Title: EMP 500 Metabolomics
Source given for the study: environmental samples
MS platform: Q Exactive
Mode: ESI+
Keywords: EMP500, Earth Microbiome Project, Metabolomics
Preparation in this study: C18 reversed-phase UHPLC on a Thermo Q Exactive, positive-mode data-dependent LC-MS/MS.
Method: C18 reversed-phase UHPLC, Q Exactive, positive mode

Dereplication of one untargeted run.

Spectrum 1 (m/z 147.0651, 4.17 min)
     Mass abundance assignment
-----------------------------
  55.0547        35   C4H7+
  59.0496         6  C3H7O+
  83.0492        25  C5H7O+
 101.0597       100 C5H9O2+
 102.0630         3
 111.0440        45 C6H7O2+
 129.0546        20 C6H9O3+
 147.0651         4 C6H11O4+ (precursor)
Call: Neutral formula C6H10O4 ([M+H]+); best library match adipic acid, SMILES O=C(O)CCCCC(=O)O.

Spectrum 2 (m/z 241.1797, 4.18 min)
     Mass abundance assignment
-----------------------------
  55.0547        28   C4H7+
  57.0703        27   C4H9+
  59.0496         5  C3H7O+
  71.0858        27  C5H11+
  83.0493        22  C5H7O+
 101.0597       100 C5H9O2+
 102.0630         3
 111.0441        46 C6H7O2+
 129.0546        37 C6H9O3+
 147.0652        14
 154.9791         3
 156.9945         4
 175.0054         4
 198.0214         4
 200.2010         3
 218.9953         3
Call: Ion formula C14H25O3+; adduct and structure open.

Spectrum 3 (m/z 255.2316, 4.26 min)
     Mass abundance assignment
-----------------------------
  57.0704       100   C4H9+
  69.0703        26   C5H9+
  71.0859        16  C5H11+
  80.9479        26
  81.0702        18   C6H9+
  83.0858        21  C6H11+
  87.0442        17 C4H7O2+
  89.0597        23
  93.0696        14   C7H9+
  95.0856        17  C7H11+
  97.0648        15  C6H9O+
 107.0857        15  C8H11+
 109.1012        15  C8H13+
 121.1013        14  C9H13+
 133.0859         9
 135.1169        36 C10H15+
 195.1380        18
 219.2115        13 C16H27+
Call: Ion formula C16H31O2+; adduct and structure open.

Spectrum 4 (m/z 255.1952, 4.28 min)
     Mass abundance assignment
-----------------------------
  57.0703        19   C4H9+
  67.0546        15   C5H7+
  69.0702        51   C5H9+
  79.0544        13   C6H7+
  81.0701        19   C6H9+
  83.0856        14  C6H11+
  93.0699        31   C7H9+
  95.0856        24  C7H11+
  97.0649        30  C6H9O+
 107.0855        29  C8H11+
 109.1013        13  C8H13+
 111.1167        10  C8H15+
 121.1012        12  C9H13+
 135.1168       100 C10H15+
 145.1013        10
 153.1274        55 C10H17O+
 163.1118        10
 217.1434        26
Call: Ion formula C15H27O3+; adduct and structure open.
Ranked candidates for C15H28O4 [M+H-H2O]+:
11-butoxy-11-oxoundecanoic acid, CCCCOC(=O)CCCCCCCCCC(=O)O (in silico) (13%)
11-[(2-methylpropan-2-yl)oxy]-11-oxoundecanoic acid, CC(C)(C)OC(=O)CCCCCCCCCC(=O)O (3%)
other (84%)

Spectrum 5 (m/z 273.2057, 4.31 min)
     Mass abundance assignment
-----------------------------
  67.0549         6   C5H7+
  69.0701        21   C5H9+
  81.0700        11   C6H9+
  93.0699        12   C7H9+
  95.0856        11  C7H11+
  97.0650        17  C6H9O+
 107.0855        15  C8H11+
 111.0809         6 C7H11O+
 111.1172         7  C8H15+
 121.1017         6  C9H13+
 135.1168        70 C10H15+
 153.1275        53 C10H17O+
 163.1114        15
 171.1390         7 C10H19O2+
 181.1224         8
 199.1333        10 C11H19O3+
 217.1437       100 C11H21O4+
 273.2064        15 C15H29O4+ (precursor)
Call: C15H29O4+; most likely C15H28O4 as [M+H]+. No structure assigned. Class: Fatty Acyls.

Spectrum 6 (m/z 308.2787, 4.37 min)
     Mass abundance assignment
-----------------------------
  57.0704        23   C4H9+
  71.0858        25  C5H11+
  80.9480         3
  83.0857         2
  85.1013        25  C6H13+
  89.0598       100
 107.0703         6 C4H11O3+
 133.0860        25
 151.0966        64 C6H15O4+
 291.2526        14 C16H35O4+
Call: C16H38NO4+; most likely C16H34O4 as [M+NH4]+. No structure assigned. Class: Organooxygen compounds.
Ranked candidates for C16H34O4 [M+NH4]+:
2-[2-(2-decoxyethoxy)ethoxy]ethanol, CCCCCCCCCCOCCOCCOCCO (49%)
2-[2-[2-(8-methylnonoxy)ethoxy]ethoxy]ethanol, CC(C)CCCCCCCOCCOCCOCCO (14%)
2-[2-[2-(3-methylnonoxy)ethoxy]ethoxy]ethanol, CCCCCCC(C)CCOCCOCCOCCO (6%)
2-[2-[2-(7-methylnonoxy)ethoxy]ethoxy]ethanol, CCC(C)CCCCCCOCCOCCOCCO (4%)
other (27%)

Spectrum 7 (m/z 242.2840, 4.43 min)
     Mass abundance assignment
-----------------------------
  57.0704        45   C4H9+
  71.0858        33  C5H11+
  85.1013        19  C6H13+
 242.2842       100 C16H36N+ (precursor)
Call: Ion formula C16H36N+; adduct and structure open. Class: Organonitrogen compounds.

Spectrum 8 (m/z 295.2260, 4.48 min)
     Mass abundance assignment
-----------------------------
  67.0546        16   C5H7+
  71.0858        41  C5H11+
  79.0544        17   C6H7+
  81.0700        29   C6H9+
  91.0544         9   C7H7+
  93.0699        37   C7H9+
  95.0856        23  C7H11+
  99.0805        30 C6H11O+
 105.0699        11   C8H9+
 107.0856        27  C8H11+
 109.1012         9  C8H13+
 119.0857        12  C9H11+
 121.1012        27  C9H13+
 135.1168        36 C10H15+
 151.1122        12 C10H15O+
 161.1325        12 C12H17+
 179.1431       100 C12H19O+
 277.2157        32 C18H29O2+
Call: C18H30O3, seen as [M+H]+: FA 18:3;O.

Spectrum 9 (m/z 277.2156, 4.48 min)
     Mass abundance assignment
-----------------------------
  67.0546        43   C5H7+
  71.0858        59  C5H11+
  79.0545        51   C6H7+
  81.0701        70   C6H9+
  91.0543        22   C7H7+
  93.0698       100   C7H9+
  95.0856        61  C7H11+
  99.0807        46 C6H11O+
 105.0699        29   C8H9+
 107.0855        58  C8H11+
 121.1012        59  C9H13+
 133.1013        24 C10H13+
 135.1170        91 C10H15+
 149.1326        24 C11H17+
 161.1325        21 C12H17+
 179.1431        96 C12H19O+
 219.1751        30 C15H23O+
 277.2155        82 C18H29O2+ (precursor)
Call: Ion formula C18H29O2+; adduct and structure open.

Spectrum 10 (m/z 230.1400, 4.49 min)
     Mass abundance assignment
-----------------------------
  89.0689         2
  99.0068         3
 107.0605         3 C6H7N2+
 128.9398         2
 148.0870        26 C8H10N3+
 149.0713         4
 189.1139        17 C10H13N4+
 190.0975         5
 213.1132         3 C12H13N4+
 230.1405       100 C12H16N5+ (precursor)
Call: Ion formula C12H16N5+; adduct and structure open.

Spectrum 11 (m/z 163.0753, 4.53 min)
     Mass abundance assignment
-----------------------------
  72.9374         3
  87.0443         2
 100.0243        19
 105.0335       100  C7H5O+
 106.0369         4
 113.9637        20
 121.0165         8
 122.0714         3
 123.0918         2
 131.9744         8
 139.0266        12
 139.9830         4
 147.0911         2
 163.0759        22 C10H11O2+ (precursor)
Call: Ion formula C10H11O2+; adduct and structure open.
Ranked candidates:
3-hydroxypropyl benzoate, O=C(OCCCO)c1ccccc1 as [M+H-H2O]+ (5%)
Benzoylacetone, CC(=O)CC(=O)c1ccccc1 as [M+H]+ (5%)
Allyl benzoate, C=CCOC(=O)c1ccccc1 as [M+H]+ (4%)
other (86%)

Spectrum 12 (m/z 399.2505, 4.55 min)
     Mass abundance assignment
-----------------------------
  55.0547        30   C4H7+
  57.0703        83 C4H9+ from *CCCC
  59.0497         4
  71.0861         5  C5H11+
  73.0288        10 C3H5O2+
  80.9481        10
  83.0856        36  C6H11+
  89.0598         5 C4H9O2+
  98.9842        15  H4O4P+
 101.0962        44 C6H13O+ from *CCOCCCC
 124.9997         3
 129.0548         4 C6H9O3+
 143.0100        22 C2H8O5P+
 147.0658         5 C6H11O4+
 199.0730       100 C6H16O5P+
 299.1610        40 C12H28O6P+ from *OP(=O)(OCCOCCCC)OCCOCCCC
 331.1837         5
 399.2549         3 C18H40O7P+ (precursor)
Call: C18H39O7P, seen as [M+H]+; assigned to Tri(butoxyethyl)phosphate, CCCCOCCOP(=O)(OCCOCCCC)OCCOCCCC. Class: Organic phosphoric acids and derivatives.
Ranked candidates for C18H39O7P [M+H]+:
Tri(butoxyethyl)phosphate, CCCCOCCOP(=O)(OCCOCCCC)OCCOCCCC (96%)
other (4%)

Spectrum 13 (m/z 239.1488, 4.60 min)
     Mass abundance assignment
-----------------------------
  73.0289        13 C3H5O2+
  73.9283         2
  80.9481         5
  84.9598         3
  89.0597       100 C4H9O2+ from *CCOCCO
 109.1014         3
 133.0859        37 C6H13O3+ from *CCOCCOCCO
 146.0560         3
 173.0004         3
 195.1232        11 C8H19O5+
 236.0443         3
Call: C10H22O6, seen as [M+H]+; assigned to pentaethylene glycol, OCCOCCOCCOCCOCCO. Class: Organooxygen compounds.
Ranked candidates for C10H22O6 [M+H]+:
pentaethylene glycol, OCCOCCOCCOCCOCCO (90%)
other (10%)

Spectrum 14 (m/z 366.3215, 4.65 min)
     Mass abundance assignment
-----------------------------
  57.0703        26   C4H9+
  71.0858        19  C5H11+
  80.9480         3
  85.1013        17  C6H13+
  89.0597       100
  97.1013         2
  99.1168         3
 107.0703         9 C4H11O3+
 133.0859        45
 151.0964         7 C6H15O4+
 177.1122        10
 195.1227        56 C8H19O5+
 349.2951        19 C19H41O5+
Call: C19H44NO5+; most likely C19H40O5 as [M+NH4]+. No structure assigned. Class: Organooxygen compounds.
Ranked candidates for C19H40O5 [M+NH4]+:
2-[2-[2-(2-undecoxyethoxy)ethoxy]ethoxy]ethanol, CCCCCCCCCCCOCCOCCOCCOCCO (49%)
other (51%)

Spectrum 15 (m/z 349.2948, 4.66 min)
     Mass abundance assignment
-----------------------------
  57.0703        30   C4H9+
  71.0858        23  C5H11+
  73.0650         4
  85.1013        23  C6H13+
  89.0597       100
  90.0629         2
  97.1012         2
  99.1168         3
 107.0703         7 C4H11O3+
 133.0859        32
 151.0966         6 C6H15O4+
 177.1123         5
 195.1227        19 C8H19O5+
 349.2953         4 C19H41O5+ (precursor)
Call: Ion formula C19H41O5+; adduct and structure open. May be an in-source fragment of 14.

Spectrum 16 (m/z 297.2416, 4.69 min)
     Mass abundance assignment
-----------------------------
  57.0704        32   C4H9+
  67.0546        48   C5H7+
  69.0702        25   C5H9+
  81.0700        77   C6H9+
  83.0857        13  C6H11+
  87.0439        23 C4H7O2+
  93.0699        17   C7H9+
  95.0855        79  C7H11+
 107.0854        18  C8H11+
 109.1012        62  C8H13+
 121.1012        14  C9H13+
 123.1168        29  C9H15+
 127.1113        16 C8H15O+
 135.1169        22 C10H15+
 169.1225       100 C10H17O2+
 261.2216        12 C18H29O+
 279.2317        61 C18H31O2+
 297.2386        13
Call: Ion formula C18H33O3+; adduct and structure open.

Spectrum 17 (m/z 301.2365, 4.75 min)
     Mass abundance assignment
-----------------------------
  55.0547         7   C4H7+
  57.0704        20   C4H9+
  67.0546         3
  69.0338         3
  71.0858        26  C5H11+
  79.0545         2
  81.0701         3
  83.0857        11  C6H11+
  97.1012        40  C7H13+
 107.0856         9  C8H11+
 125.0962        56 C8H13O+
 126.0995         2
 135.0805         5 C9H11O+
 143.1068         4 C8H15O2+
 153.0911         5 C9H13O2+
 171.1016        18 C9H15O3+
 189.1123       100 C9H17O4+
 190.1156         4
Call: C17H33O4+; most likely C17H32O4 as [M+H]+. No structure assigned.
Ranked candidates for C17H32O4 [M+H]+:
Dibutyl nonanedioate, CCCCOC(=O)CCCCCCCC(=O)OCCCC (9%)
bis(2-methylpropyl) nonanedioate, CC(C)COC(=O)CCCCCCCC(=O)OCC(C)C (4%)
other (87%)

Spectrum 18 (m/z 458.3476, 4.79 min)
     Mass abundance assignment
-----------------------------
  53.0086         3
  54.9048         3
  57.0706        20   C4H9+
  71.0858        46  C5H11+
  80.9484        17
  85.1012        28  C6H13+
  89.0597       100
 121.0648        66  C8H9O+
 133.0860        57
 147.0812         7 C10H11O+
 165.0909        45 C10H13O2+
 177.1123         6
 187.1566         4
 209.1188         9
 247.2062        17 C17H27O+
 291.2320         7
 315.1802        82 C16H27O6+
 441.3211        18 C25H45O6+
Call: Ion formula C25H48NO6+; adduct and structure open.

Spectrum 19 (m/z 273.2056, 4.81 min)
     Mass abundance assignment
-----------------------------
  57.0704         4   C4H9+
  69.0702        11   C5H9+
  79.0544         3
  97.0648         8  C6H9O+
 111.0441         7 C6H7O2+
 115.0754        14 C6H11O2+
 125.0597        11 C7H9O2+
 129.0547         3
 143.0704       100 C7H11O3+
 144.0738         4
 161.0809        14 C7H13O4+
 217.1436        10 C11H21O4+
Call: C15H29O4+; most likely C15H28O4 as [M+H]+. No structure assigned. Class: Fatty Acyls.
Ranked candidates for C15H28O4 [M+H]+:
dibutyl heptanedioate, CCCCOC(=O)CCCCCC(=O)OCCCC (21%)
other (79%)

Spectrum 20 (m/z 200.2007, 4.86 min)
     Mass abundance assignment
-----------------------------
  55.0548        19   C4H7+
  57.0704         8   C4H9+
  69.0701        25   C5H9+
  70.0654        19  C4H8N+
  74.0966        13 C4H12N+
  80.9480        14
  82.9451        21
  83.0858        16  C6H11+
  84.0809        30 C5H10N+
  97.1012        10  C7H13+
 117.9599         4
 128.9507        19
 131.9745        18
 135.9455         9
 146.9612        19
 153.9557         4
 158.9615         9
 200.2009       100 C12H26NO+ (precursor)
Call: C12H26NO+; most likely C12H25NO as [M+H]+. No structure assigned.

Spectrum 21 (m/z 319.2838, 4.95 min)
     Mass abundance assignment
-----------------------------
  57.0703        35   C4H9+
  71.0131         9
  71.0858        26  C5H11+
  80.9481        10
  82.9449         7
  85.1013        18  C6H13+
  89.0234        72
  89.0597       100
 107.0702         3 C4H11O3+
 133.0861        15
 145.0860        29
 151.0965        25 C6H15O4+
Call: Level 3: C18H38O4 | [M+H]+ | Triethylene Glycol Monododecyl Ether or isomer | C(COCCCCCCCCCCCC)OCCOCCO The spectrum does not place double bonds or branches.

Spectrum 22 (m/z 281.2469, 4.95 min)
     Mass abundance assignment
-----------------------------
  55.0548        35   C4H7+
  57.0704        64   C4H9+
  67.0545        60   C5H7+
  69.0702        72   C5H9+
  71.0858        86  C5H11+
  80.9482        13
  81.0700        91   C6H9+
  83.0857        69  C6H11+
  85.1012        38  C6H13+
  87.0443        25 C4H7O2+
  95.0855       100  C7H11+
  97.1013        51  C7H13+
 107.0856        25  C8H11+
 109.1012        49  C8H13+
 111.1168        23  C8H15+
 123.1170        31  C9H15+
 147.1164        20 C11H15+
 155.1431        35 C10H19O+
Call: Ion formula C18H33O2+; adduct and structure open. Class: Fatty Acyls.

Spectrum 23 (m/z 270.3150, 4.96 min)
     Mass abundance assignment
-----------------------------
  51.9604         1
  53.0105         2
  57.0703        36   C4H9+
  71.0858        23  C5H11+
  80.9480        11
  82.9451        11
  85.1013        14  C6H13+
 100.8748         2
 109.1009         2
 228.2323         3
 270.3152       100 C18H40N+ (precursor)
Call: Ion formula C18H40N+; adduct and structure open. Class: Organonitrogen compounds.

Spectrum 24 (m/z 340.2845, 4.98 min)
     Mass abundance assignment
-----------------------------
  55.0547         4   C4H7+
  60.0448        30 C2H6NO+
  67.0546         6   C5H7+
  69.0702        11   C5H9+
  81.0700         8   C6H9+
  83.0856        13  C6H11+
  95.0854         8  C7H11+
  97.1013        11  C7H13+
 109.1014         5  C8H13+
 133.1015         4 C10H13+
 142.1593         7 C9H20N+
 172.1330         4 C9H18NO2+
 245.2257         4 C18H29+
 263.2370         6 C18H31O+
 280.2631        16 C18H34NO+
 298.2734        25 C18H36NO2+
 322.2723         4
 340.2849       100 C20H38NO3+ (precursor)
Call: Ion formula C20H38NO3+; adduct and structure open.

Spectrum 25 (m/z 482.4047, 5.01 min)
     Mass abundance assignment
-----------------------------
  57.0704        32   C4H9+
  71.0859        29  C5H11+
  73.0286         4
  80.9481        13
  85.1013        18  C6H13+
  88.0068         2
  89.0597       100
  90.0632         2
 133.0860        69
 177.1124        16
 207.1188         3
 239.1505         3
 283.1744        30 C12H27O7+
 309.2014         3
 327.6532         3
 392.7665         2
 465.3781        11 C25H53O7+
 470.7002         3
Call: C25H56NO7+; most likely C25H52O7 as [M+NH4]+. No structure assigned. Class: Organooxygen compounds.
Ranked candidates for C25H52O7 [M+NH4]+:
CCCCCCCCCCCCCOCCOCCOCCOCCOCCOCCO (30%)
CC(C)CCCCCCCCCCOCCOCCOCCOCCOCCOCCO (11%)
other (59%)

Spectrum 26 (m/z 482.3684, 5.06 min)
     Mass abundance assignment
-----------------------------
  57.0703        20   C4H9+
  71.0858        25  C5H11+
  73.0286        40 C3H5O2+
  80.9483        12
  85.1014        18  C6H13+
  87.0441         4 C4H7O2+
  89.0597       100 C4H9O2+
 133.0859        55 C6H13O3+
 177.1123        14 C8H17O4+
 180.2069         2
 221.1385         2
 239.1507         2
 283.1747        36 C12H27O7+
 284.1797         3
 437.3522         4
 448.3558         3
Call: C24H52NO8+; most likely C24H48O8 as [M+NH4]+. No structure assigned. Class: Carboxylic acids and derivatives.
Ranked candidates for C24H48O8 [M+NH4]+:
CCCCCCCCCCCOCCOCCOCCOCCOCCOCCOC=O (in silico) (6%)
CCCCCCCCCCCC(=O)OCCOCCOCCOCCOCCOCCO (4%)
other (90%)

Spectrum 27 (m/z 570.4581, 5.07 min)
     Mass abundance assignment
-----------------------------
  57.0703         3
  71.0859         7  C5H11+
  73.0287         5 C3H5O2+
  80.9480         8
  87.0441         3
  89.0597       100 C4H9O2+
 133.0860        63 C6H13O3+
 134.0890         2
 177.1122        19 C8H17O4+
 221.1394         2
 327.2036         2
 371.2278        27 C16H35O9+
Call: C29H64NO9+; most likely C29H60O9 as [M+NH4]+. No structure assigned. Class: Organooxygen compounds.
Ranked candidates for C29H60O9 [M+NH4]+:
CCCCCCCCCCCC(C)OCCOCCOCCOCCOCCOCCOCCOCCO (26%)
CCCCCCCCCCCCCOCCOCCOCCOCCOCCOCCOCCOCCO (14%)
CCCCCCCCCCC(CC)OCCOCCOCCOCCOCCOCCOCCOCCO (in silico) (4%)
CCCCCCC(CCCCCC)OCCOCCOCCOCCOCCOCCOCCOCCO (in silico) (3%)
other (53%)

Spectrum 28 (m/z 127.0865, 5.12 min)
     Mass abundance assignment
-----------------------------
  58.0656         6  C3H8N+
  59.0608        87 C2H7N2+
  60.0448         6 C2H6NO+
  68.0499        17  C4H6N+
  69.0337        22  C4H5O+
  69.0700        10   C5H9+
  81.0337        24  C5H5O+
  82.0653        21  C5H8N+
  84.0445        11 C4H6NO+
  85.0397        53 C3H5N2O+
  85.0761        54 C4H9N2+
  86.0602        15 C4H8NO+
  86.0965         7
  99.0916        20 C5H11N2+
 109.0283        84
 109.1013        12
 110.0599        16 C6H8NO+
 127.0866       100 C6H11N2O+ (precursor)
Call: C6H11N2O+; most likely C6H10N2O as [M+H]+. No structure assigned.
Ranked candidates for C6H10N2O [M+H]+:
2,4-dimethyl-4,5-dihydro-1H-pyrimidin-6-one, CC1=NC(C)CC(=O)N1 (51%)
2,5-dimethyl-4,5-dihydro-1H-pyrimidin-6-one, CC1=NCC(C)C(=O)N1 (12%)
2-methyl-1,4,5,6-tetrahydro-1,3-diazepin-7-one, CC1=NCCCC(=O)N1 (5%)
other (32%)

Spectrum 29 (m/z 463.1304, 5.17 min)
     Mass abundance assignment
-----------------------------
  73.0471         8
  80.9481         6
  91.0574        24 C4H11S+
 149.0449         8
 167.0555        22
 223.0638        65
 224.0657         5
 225.0431        48
 227.0222         5
 281.0509         9
 283.0295         7
 285.0096        11
 297.0826         5
 299.0611       100 C16H13NO3S+•
 300.0611        12
 355.0706        15
 356.0708         3
 373.0817         3
Call: Ion formula C23H22F3N2O3S+; adduct and structure open.
